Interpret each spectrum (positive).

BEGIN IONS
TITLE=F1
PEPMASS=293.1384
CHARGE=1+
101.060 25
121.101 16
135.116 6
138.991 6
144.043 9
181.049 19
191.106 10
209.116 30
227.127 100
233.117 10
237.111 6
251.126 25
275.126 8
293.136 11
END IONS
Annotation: C16H21O5+; most likely C16H20O5 as [M+H]+. No structure assigned. Estimated probability 0.85. RT 31.1 min.
Peak formulas, by exact mass: 101.060 C5H9O2+; 121.101 C9H13+; 135.116 C10H15+; 181.049 C9H9O4+; 191.106 C12H15O2+; 209.116 C12H17O3+; 227.127 C12H19O4+; 233.117 C14H17O3+; 237.111 C13H17O4+; 251.126 C14H19O4+; 275.126 C16H19O4+; 293.136 C16H21O5+ precursor

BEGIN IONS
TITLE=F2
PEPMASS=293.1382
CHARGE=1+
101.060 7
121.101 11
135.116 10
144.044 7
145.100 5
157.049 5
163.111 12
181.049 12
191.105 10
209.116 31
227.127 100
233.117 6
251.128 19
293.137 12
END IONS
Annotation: C16H21O5+; most likely C16H20O5 as [M+H]+. No structure assigned. Estimated probability 0.86. RT 31.4 min.
Peak formulas, by exact mass: 101.060 C5H9O2+; 121.101 C9H13+; 135.116 C10H15+; 145.100 C11H13+; 157.049 C7H9O4+; 163.111 C11H15O+; 181.049 C9H9O4+; 191.105 C12H15O2+; 209.116 C12H17O3+; 227.127 C12H19O4+; 233.117 C14H17O3+; 251.128 C14H19O4+; 293.137 C16H21O5+ precursor

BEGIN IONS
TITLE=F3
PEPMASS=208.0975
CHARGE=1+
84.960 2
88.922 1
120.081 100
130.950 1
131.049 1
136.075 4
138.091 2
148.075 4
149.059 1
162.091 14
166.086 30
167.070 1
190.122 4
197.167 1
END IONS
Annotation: N-acetylphenylalanine, C11H13NO3, [M+H]+, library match (level 2). SMILES CC(=O)NC(Cc1ccccc1)C(=O)O. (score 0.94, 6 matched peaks). RT 31.2 min.
Peak formulas, by exact mass: 120.081 C8H10N+ phenylalanine immonium; 131.049 C9H7O+; 149.059 C9H9O2+ (piece *C(Cc1ccccc1)C(=O)O); 162.091 C10H12NO+; 166.086 C9H12NO2+

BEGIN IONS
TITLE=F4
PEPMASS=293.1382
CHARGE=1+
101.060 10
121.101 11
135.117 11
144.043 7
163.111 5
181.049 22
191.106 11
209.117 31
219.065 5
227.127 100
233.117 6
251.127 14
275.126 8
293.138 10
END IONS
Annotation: C16H21O5+; most likely C16H20O5 as [M+H]+. No structure assigned. Estimated probability 0.87. RT 31.3 min.
Peak formulas, by exact mass: 101.060 C5H9O2+; 121.101 C9H13+; 135.117 C10H15+; 163.111 C11H15O+; 181.049 C9H9O4+; 191.106 C12H15O2+; 209.117 C12H17O3+; 219.065 C12H11O4+; 227.127 C12H19O4+; 233.117 C14H17O3+; 251.127 C14H19O4+; 275.126 C16H19O4+; 293.138 C16H21O5+ precursor

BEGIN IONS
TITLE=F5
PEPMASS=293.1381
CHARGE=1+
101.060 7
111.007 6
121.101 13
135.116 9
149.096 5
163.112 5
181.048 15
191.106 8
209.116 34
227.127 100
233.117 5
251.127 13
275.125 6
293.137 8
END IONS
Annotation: C16H21O5+; most likely C16H20O5 as [M+H]+. No structure assigned. Estimated probability 0.87. RT 31.4 min.
Peak formulas, by exact mass: 101.060 C5H9O2+; 111.007 C5H3O3+; 121.101 C9H13+; 135.116 C10H15+; 149.096 C10H13O+; 163.112 C11H15O+; 181.048 C9H9O4+; 191.106 C12H15O2+; 209.116 C12H17O3+; 227.127 C12H19O4+; 233.117 C14H17O3+; 251.127 C14H19O4+; 275.125 C16H19O4+; 293.137 C16H21O5+ precursor

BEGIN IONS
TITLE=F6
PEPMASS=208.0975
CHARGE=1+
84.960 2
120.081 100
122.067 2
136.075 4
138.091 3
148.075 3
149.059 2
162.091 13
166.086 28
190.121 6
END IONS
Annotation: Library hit: N-acetylphenylalanine; C11H13NO3; [M+H]+; CC(=O)NC(Cc1ccccc1)C(=O)O. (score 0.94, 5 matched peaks). RT 31.3 min.
Peak formulas, by exact mass: 120.081 C8H10N+ phenylalanine immonium; 149.059 C9H9O2+ (piece *C(Cc1ccccc1)C(=O)O); 162.091 C10H12NO+; 166.086 C9H12NO2+

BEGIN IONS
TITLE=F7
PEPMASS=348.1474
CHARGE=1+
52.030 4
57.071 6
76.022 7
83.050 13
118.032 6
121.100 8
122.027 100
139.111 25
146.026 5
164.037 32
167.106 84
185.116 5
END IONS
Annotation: C15H26NO6S+; most likely C15H25NO6S as [M+H]+. No structure assigned. Estimated probability 0.95. RT 31.2 min.
Peak formulas, by exact mass: 57.071 C4H9+; 76.022 C2H6NS+; 83.050 C5H7O+; 118.032 C4H8NOS+; 121.100 C9H13+; 122.027 C3H8NO2S+; 139.111 C9H15O+; 146.026 C5H8NO2S+; 164.037 C5H10NO3S+; 167.106 C10H15O2+; 185.116 C10H17O3+

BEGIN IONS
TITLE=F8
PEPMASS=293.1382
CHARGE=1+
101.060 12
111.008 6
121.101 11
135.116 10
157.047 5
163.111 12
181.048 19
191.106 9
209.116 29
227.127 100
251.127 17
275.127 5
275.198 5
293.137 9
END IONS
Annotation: C16H21O5+; most likely C16H20O5 as [M+H]+. No structure assigned. Estimated probability 0.87. RT 31.1 min.
Peak formulas, by exact mass: 101.060 C5H9O2+; 111.008 C5H3O3+; 121.101 C9H13+; 135.116 C10H15+; 163.111 C11H15O+; 181.048 C9H9O4+; 191.106 C12H15O2+; 209.116 C12H17O3+; 227.127 C12H19O4+; 251.127 C14H19O4+; 275.127 C16H19O4+; 293.137 C16H21O5+ precursor

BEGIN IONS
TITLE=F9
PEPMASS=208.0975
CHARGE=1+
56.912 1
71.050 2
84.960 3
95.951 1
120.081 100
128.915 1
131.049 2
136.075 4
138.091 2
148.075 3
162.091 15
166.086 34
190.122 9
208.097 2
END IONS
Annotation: Level 2: N-acetylphenylalanine | C11H13NO3 | [M+H]+ | c1ccccc1CC(NC(C)=O)C(=O)O. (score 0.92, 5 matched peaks). RT 31.6 min.
Peak formulas, by exact mass: 120.081 C8H10N+ phenylalanine immonium; 131.049 C9H7O+; 162.091 C10H12NO+; 166.086 C9H12NO2+; 208.097 C11H14NO3+ precursor

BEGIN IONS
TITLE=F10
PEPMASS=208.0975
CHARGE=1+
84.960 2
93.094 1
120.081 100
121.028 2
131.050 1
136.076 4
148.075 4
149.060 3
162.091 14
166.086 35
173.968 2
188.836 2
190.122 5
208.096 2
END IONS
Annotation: Putatively N-acetylphenylalanine (C11H13NO3, [M+H]+): CC(=O)NC(Cc1ccccc1)C(=O)O. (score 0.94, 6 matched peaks). RT 31.5 min.
Peak formulas, by exact mass: 120.081 C8H10N+ phenylalanine immonium; 131.050 C9H7O+; 149.060 C9H9O2+ (piece *C(Cc1ccccc1)C(=O)O); 162.091 C10H12NO+; 166.086 C9H12NO2+; 208.096 C11H14NO3+ precursor

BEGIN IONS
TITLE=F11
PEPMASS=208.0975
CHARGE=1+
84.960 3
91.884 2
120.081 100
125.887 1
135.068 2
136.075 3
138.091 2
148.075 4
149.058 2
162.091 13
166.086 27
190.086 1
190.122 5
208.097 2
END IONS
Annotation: [M+H]+, C11H13NO3, OC(=O)C(Cc1ccccc1)NC(C)=O, N-acetylphenylalanine [level 2]. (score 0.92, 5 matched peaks). RT 31.3 min.
Peak formulas, by exact mass: 120.081 C8H10N+ phenylalanine immonium; 162.091 C10H12NO+; 166.086 C9H12NO2+; 208.097 C11H14NO3+ precursor

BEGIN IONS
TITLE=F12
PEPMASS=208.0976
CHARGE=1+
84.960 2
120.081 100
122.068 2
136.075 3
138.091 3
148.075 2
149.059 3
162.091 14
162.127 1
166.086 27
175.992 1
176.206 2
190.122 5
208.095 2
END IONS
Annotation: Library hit: N-acetylphenylalanine; C11H13NO3; [M+H]+; CC(=O)NC(Cc1ccccc1)C(=O)O. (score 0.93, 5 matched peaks). RT 31.4 min.
Peak formulas, by exact mass: 120.081 C8H10N+ phenylalanine immonium; 149.059 C9H9O2+ (piece *C(Cc1ccccc1)C(=O)O); 162.091 C10H12NO+; 166.086 C9H12NO2+; 208.095 C11H14NO3+ precursor

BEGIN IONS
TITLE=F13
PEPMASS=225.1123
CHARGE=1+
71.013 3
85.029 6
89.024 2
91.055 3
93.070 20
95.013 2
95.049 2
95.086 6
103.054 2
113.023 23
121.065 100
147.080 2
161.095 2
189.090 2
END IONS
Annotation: Composition C12H17O4+; not identified further. Estimated probability 1.00. RT 31.6 min.
Peak formulas, by exact mass: 85.029 C4H5O2+; 93.070 C7H9+; 95.086 C7H11+; 113.023 C5H5O3+; 121.065 C8H9O+

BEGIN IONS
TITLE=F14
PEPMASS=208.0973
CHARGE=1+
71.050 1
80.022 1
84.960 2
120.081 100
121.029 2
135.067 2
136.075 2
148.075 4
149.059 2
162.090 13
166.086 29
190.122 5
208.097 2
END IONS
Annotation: [M+H]+ of N-acetylphenylalanine (C11H13NO3); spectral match. CC(=O)NC(Cc1ccccc1)C(=O)O. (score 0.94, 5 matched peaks). RT 31.6 min.
Peak formulas, by exact mass: 120.081 C8H10N+ phenylalanine immonium; 149.059 C9H9O2+ (piece *C(Cc1ccccc1)C(=O)O); 162.090 C10H12NO+; 166.086 C9H12NO2+; 208.097 C11H14NO3+ precursor

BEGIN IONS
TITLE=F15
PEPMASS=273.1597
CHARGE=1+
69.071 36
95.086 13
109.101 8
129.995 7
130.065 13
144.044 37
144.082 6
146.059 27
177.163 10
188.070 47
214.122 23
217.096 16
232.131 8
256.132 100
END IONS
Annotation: C16H21N2O2+; most likely C16H20N2O2 as [M+H]+. No structure assigned. Estimated probability 0.96. RT 31.6 min.
Structure candidates for C16H20N2O2 [M+H]+, most likely first: CC(C)=CCc1cccc2[nH]cc(CC(N)C(=O)O)c12, p=20%; R-n-dmat, C=CC(C)(C)n1cc(CC(N)C(=O)O)c2ccccc21, p=12%; 2-amino-3-[1-(3-methylbut-2-enyl)indol-3-yl]propanoic acid, CC(C)=CCn1cc(CC(N)C(=O)O)c2ccccc21, p=4%; 7-(3-methylbut-2-enyl)-tryptophan, CC(C)=CCc1cccc2c(CC(N)C(=O)O)c[nH]c12, p=4%; CC(C)=CCc1ccc2c(CC(N)C(=O)O)c[nH]c2c1, p=4%; not listed, p=56%
Peak formulas, by exact mass: 69.071 C5H9+; 95.086 C7H11+; 109.101 C8H13+; 130.065 C9H8N+; 144.044 C9H6NO+; 146.059 C9H8NO+; 177.163 C13H21+; 188.070 C11H10NO2+; 214.122 C14H16NO+; 217.096 C12H13N2O2+; 256.132 C16H18NO2+

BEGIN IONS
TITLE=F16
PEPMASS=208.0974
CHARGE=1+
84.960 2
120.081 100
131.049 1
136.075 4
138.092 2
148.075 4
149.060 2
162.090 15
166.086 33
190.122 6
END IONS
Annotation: Level 2: N-acetylphenylalanine | C11H13NO3 | [M+H]+ | CC(=O)NC(Cc1ccccc1)C(=O)O. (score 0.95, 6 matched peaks). RT 31.5 min.
Peak formulas, by exact mass: 120.081 C8H10N+ phenylalanine immonium; 131.049 C9H7O+; 149.060 C9H9O2+ (piece *C(Cc1ccccc1)C(=O)O); 162.090 C10H12NO+; 166.086 C9H12NO2+

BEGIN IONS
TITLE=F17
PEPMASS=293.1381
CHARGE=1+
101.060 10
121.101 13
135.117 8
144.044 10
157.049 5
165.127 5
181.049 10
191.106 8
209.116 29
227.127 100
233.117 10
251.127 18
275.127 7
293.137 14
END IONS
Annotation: C16H21O5+; most likely C16H20O5 as [M+H]+. No structure assigned. Estimated probability 0.87. RT 31.2 min.
Peak formulas, by exact mass: 101.060 C5H9O2+; 121.101 C9H13+; 135.117 C10H15+; 157.049 C7H9O4+; 165.127 C11H17O+; 181.049 C9H9O4+; 191.106 C12H15O2+; 209.116 C12H17O3+; 227.127 C12H19O4+; 233.117 C14H17O3+; 251.127 C14H19O4+; 275.127 C16H19O4+; 293.137 C16H21O5+ precursor

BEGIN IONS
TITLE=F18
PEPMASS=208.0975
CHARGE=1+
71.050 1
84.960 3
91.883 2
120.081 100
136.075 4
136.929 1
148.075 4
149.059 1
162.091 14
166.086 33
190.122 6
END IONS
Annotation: Level 2: N-acetylphenylalanine | C11H13NO3 | [M+H]+ | CC(=O)NC(Cc1ccccc1)C(=O)O. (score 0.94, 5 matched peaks). RT 31.1 min.
Peak formulas, by exact mass: 120.081 C8H10N+ phenylalanine immonium; 149.059 C9H9O2+ (piece *C(Cc1ccccc1)C(=O)O); 162.091 C10H12NO+; 166.086 C9H12NO2+

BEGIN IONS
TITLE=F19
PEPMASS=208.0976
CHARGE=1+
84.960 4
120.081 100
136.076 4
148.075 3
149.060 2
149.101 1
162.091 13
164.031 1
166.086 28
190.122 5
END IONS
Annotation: Level 2: N-acetylphenylalanine | C11H13NO3 | [M+H]+ | CC(=O)NC(Cc1ccccc1)C(=O)O. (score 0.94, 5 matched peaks). RT 31.4 min.
Peak formulas, by exact mass: 120.081 C8H10N+ phenylalanine immonium; 149.060 C9H9O2+ (piece *C(Cc1ccccc1)C(=O)O); 162.091 C10H12NO+; 166.086 C9H12NO2+

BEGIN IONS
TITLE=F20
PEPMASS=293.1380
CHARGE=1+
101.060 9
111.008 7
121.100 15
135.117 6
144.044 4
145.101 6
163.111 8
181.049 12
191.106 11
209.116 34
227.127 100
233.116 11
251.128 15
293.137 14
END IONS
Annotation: C16H21O5+; most likely C16H20O5 as [M+H]+. No structure assigned. Estimated probability 0.87. RT 31.5 min.
Peak formulas, by exact mass: 101.060 C5H9O2+; 111.008 C5H3O3+; 121.100 C9H13+; 135.117 C10H15+; 145.101 C11H13+; 163.111 C11H15O+; 181.049 C9H9O4+; 191.106 C12H15O2+; 209.116 C12H17O3+; 227.127 C12H19O4+; 233.116 C14H17O3+; 251.128 C14H19O4+; 293.137 C16H21O5+ precursor

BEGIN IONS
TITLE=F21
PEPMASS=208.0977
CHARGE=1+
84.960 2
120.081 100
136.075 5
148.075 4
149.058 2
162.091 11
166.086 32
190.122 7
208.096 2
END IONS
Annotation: [M+H]+, C11H13NO3, CC(=O)NC(Cc1ccccc1)C(=O)O, N-acetylphenylalanine [level 2]. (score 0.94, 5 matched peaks). RT 31.3 min.
Peak formulas, by exact mass: 120.081 C8H10N+ phenylalanine immonium; 162.091 C10H12NO+; 166.086 C9H12NO2+; 208.096 C11H14NO3+ precursor

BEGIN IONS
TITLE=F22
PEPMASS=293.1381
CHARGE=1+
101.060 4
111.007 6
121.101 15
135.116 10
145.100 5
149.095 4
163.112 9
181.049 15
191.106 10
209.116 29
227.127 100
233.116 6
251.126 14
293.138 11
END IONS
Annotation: C16H21O5+; most likely C16H20O5 as [M+H]+. No structure assigned. Estimated probability 0.88. RT 31.6 min.
Peak formulas, by exact mass: 101.060 C5H9O2+; 111.007 C5H3O3+; 121.101 C9H13+; 135.116 C10H15+; 145.100 C11H13+; 163.112 C11H15O+; 181.049 C9H9O4+; 191.106 C12H15O2+; 209.116 C12H17O3+; 227.127 C12H19O4+; 233.116 C14H17O3+; 251.126 C14H19O4+; 293.138 C16H21O5+ precursor

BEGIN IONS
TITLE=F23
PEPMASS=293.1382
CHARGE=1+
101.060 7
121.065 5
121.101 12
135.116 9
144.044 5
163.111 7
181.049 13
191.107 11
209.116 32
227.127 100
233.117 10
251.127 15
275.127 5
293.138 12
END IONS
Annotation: C16H21O5+; most likely C16H20O5 as [M+H]+. No structure assigned. Estimated probability 0.87. RT 31.6 min.
Peak formulas, by exact mass: 101.060 C5H9O2+; 121.065 C8H9O+; 121.101 C9H13+; 135.116 C10H15+; 163.111 C11H15O+; 181.049 C9H9O4+; 191.107 C12H15O2+; 209.116 C12H17O3+; 227.127 C12H19O4+; 233.117 C14H17O3+; 251.127 C14H19O4+; 275.127 C16H19O4+; 293.138 C16H21O5+ precursor

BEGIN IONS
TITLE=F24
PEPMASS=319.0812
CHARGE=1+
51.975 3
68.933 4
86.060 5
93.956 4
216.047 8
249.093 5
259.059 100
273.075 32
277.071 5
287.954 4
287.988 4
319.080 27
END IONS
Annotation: C16H15O7+; most likely C16H14O7 as [M+H]+. No structure assigned. Estimated probability 0.94. RT 31.2 min.
Structure candidates for C16H14O7 [M+H]+, most likely first: COC(=O)C1c2c(oc3cc(CO)cc(O)c3c2=O)C=CC1O, p=38%; conioxepinol A, COC(=O)C1c2c(oc3cc(C)cc(O)c3c2=O)OC=CC1O, p=11%; not listed, p=51%
Peak formulas, by exact mass: 259.059 C14H11O5+; 273.075 C15H13O5+; 277.071 C14H13O6+; 319.080 C16H15O7+ precursor

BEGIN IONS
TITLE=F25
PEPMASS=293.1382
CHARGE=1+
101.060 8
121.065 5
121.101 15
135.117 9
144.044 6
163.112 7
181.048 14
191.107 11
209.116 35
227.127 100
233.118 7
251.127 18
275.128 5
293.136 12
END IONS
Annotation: C16H21O5+; most likely C16H20O5 as [M+H]+. No structure assigned. Estimated probability 0.87. RT 31.6 min.
Peak formulas, by exact mass: 101.060 C5H9O2+; 121.065 C8H9O+; 121.101 C9H13+; 135.117 C10H15+; 163.112 C11H15O+; 181.048 C9H9O4+; 209.116 C12H17O3+; 227.127 C12H19O4+; 251.127 C14H19O4+; 275.128 C16H19O4+; 293.136 C16H21O5+ precursor

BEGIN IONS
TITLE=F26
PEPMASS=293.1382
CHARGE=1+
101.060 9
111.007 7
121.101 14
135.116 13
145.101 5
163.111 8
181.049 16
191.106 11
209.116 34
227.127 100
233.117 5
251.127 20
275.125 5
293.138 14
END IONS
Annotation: C16H21O5+; most likely C16H20O5 as [M+H]+. No structure assigned. Estimated probability 0.88. RT 31.5 min.
Peak formulas, by exact mass: 101.060 C5H9O2+; 111.007 C5H3O3+; 121.101 C9H13+; 135.116 C10H15+; 145.101 C11H13+; 163.111 C11H15O+; 181.049 C9H9O4+; 191.106 C12H15O2+; 209.116 C12H17O3+; 227.127 C12H19O4+; 233.117 C14H17O3+; 251.127 C14H19O4+; 293.138 C16H21O5+ precursor

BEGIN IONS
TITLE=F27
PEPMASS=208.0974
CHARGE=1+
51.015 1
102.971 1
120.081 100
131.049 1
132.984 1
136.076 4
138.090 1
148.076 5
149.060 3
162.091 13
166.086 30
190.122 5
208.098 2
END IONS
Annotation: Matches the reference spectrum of N-acetylphenylalanine. Formula C11H13NO3, ion [M+H]+, structure CC(=O)NC(Cc1ccccc1)C(=O)O. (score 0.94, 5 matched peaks). RT 31.4 min.
Peak formulas, by exact mass: 120.081 C8H10N+ phenylalanine immonium; 131.049 C9H7O+; 149.060 C9H9O2+ (piece *C(Cc1ccccc1)C(=O)O); 162.091 C10H12NO+; 166.086 C9H12NO2+; 208.098 C11H14NO3+ precursor

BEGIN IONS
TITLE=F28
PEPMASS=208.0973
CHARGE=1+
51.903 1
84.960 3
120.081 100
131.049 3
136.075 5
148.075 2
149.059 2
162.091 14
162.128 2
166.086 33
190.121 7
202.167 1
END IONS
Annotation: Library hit: N-acetylphenylalanine; C11H13NO3; [M+H]+; CC(=O)NC(Cc1ccccc1)C(=O)O. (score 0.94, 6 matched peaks). RT 31.5 min.
Peak formulas, by exact mass: 120.081 C8H10N+ phenylalanine immonium; 131.049 C9H7O+; 149.059 C9H9O2+ (piece *C(Cc1ccccc1)C(=O)O); 162.091 C10H12NO+; 166.086 C9H12NO2+

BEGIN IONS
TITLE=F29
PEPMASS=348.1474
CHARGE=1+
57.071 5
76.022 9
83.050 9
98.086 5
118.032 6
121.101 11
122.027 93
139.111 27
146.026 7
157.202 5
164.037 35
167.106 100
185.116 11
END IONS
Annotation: C15H26NO6S+; most likely C15H25NO6S as [M+H]+. No structure assigned. Likely class: Carboxylic acids and derivatives. Estimated probability 0.95. RT 31.2 min.
Peak formulas, by exact mass: 57.071 C4H9+; 76.022 C2H6NS+; 83.050 C5H7O+; 118.032 C4H8NOS+; 121.101 C9H13+; 122.027 C3H8NO2S+; 139.111 C9H15O+; 146.026 C5H8NO2S+; 164.037 C5H10NO3S+; 167.106 C10H15O2+; 185.116 C10H17O3+

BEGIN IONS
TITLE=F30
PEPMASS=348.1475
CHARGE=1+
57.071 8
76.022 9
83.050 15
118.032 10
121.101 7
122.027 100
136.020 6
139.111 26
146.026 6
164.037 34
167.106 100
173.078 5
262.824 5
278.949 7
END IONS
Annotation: C15H26NO6S+; most likely C15H25NO6S as [M+H]+. No structure assigned. Estimated probability 0.95. RT 31.2 min.
Peak formulas, by exact mass: 57.071 C4H9+; 76.022 C2H6NS+; 83.050 C5H7O+; 118.032 C4H8NOS+; 121.101 C9H13+; 122.027 C3H8NO2S+; 136.020 C7H6NS+; 139.111 C9H15O+; 146.026 C5H8NO2S+; 164.037 C5H10NO3S+; 167.106 C10H15O2+

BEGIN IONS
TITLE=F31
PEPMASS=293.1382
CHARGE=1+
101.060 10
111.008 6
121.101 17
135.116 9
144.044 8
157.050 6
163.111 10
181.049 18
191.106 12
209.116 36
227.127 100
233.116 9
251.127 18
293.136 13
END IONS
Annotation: C16H21O5+; most likely C16H20O5 as [M+H]+. No structure assigned. Estimated probability 0.86. RT 31.4 min.
Peak formulas, by exact mass: 101.060 C5H9O2+; 111.008 C5H3O3+; 121.101 C9H13+; 135.116 C10H15+; 157.050 C7H9O4+; 163.111 C11H15O+; 181.049 C9H9O4+; 191.106 C12H15O2+; 209.116 C12H17O3+; 227.127 C12H19O4+; 233.116 C14H17O3+; 251.127 C14H19O4+; 293.136 C16H21O5+ precursor

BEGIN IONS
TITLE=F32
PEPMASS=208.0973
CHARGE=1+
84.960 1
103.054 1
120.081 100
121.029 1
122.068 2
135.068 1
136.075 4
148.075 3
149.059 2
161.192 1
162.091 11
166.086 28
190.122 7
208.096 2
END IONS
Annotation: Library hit: N-acetylphenylalanine; C11H13NO3; [M+H]+; CC(=O)NC(Cc1ccccc1)C(=O)O. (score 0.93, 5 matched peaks). RT 31.4 min.
Peak formulas, by exact mass: 103.054 C8H7+; 120.081 C8H10N+ phenylalanine immonium; 149.059 C9H9O2+ (piece *C(Cc1ccccc1)C(=O)O); 162.091 C10H12NO+; 166.086 C9H12NO2+; 208.096 C11H14NO3+ precursor

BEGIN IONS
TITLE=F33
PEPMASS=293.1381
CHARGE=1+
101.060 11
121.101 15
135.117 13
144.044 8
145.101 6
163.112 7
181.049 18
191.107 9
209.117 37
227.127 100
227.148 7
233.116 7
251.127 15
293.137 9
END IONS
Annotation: C16H21O5+; most likely C16H20O5 as [M+H]+. No structure assigned. Estimated probability 0.86. RT 31.4 min.
Peak formulas, by exact mass: 101.060 C5H9O2+; 121.101 C9H13+; 135.117 C10H15+; 145.101 C11H13+; 163.112 C11H15O+; 181.049 C9H9O4+; 191.107 C12H15O2+; 209.117 C12H17O3+; 227.127 C12H19O4+; 233.116 C14H17O3+; 251.127 C14H19O4+; 293.137 C16H21O5+ precursor

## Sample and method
Sample origin: Streptomyces coelicolor
MS platform: Diones UltiMate 3000
Preparation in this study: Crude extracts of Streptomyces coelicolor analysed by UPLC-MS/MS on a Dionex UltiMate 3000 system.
Study: Streptomyces data August 2019
MassIVE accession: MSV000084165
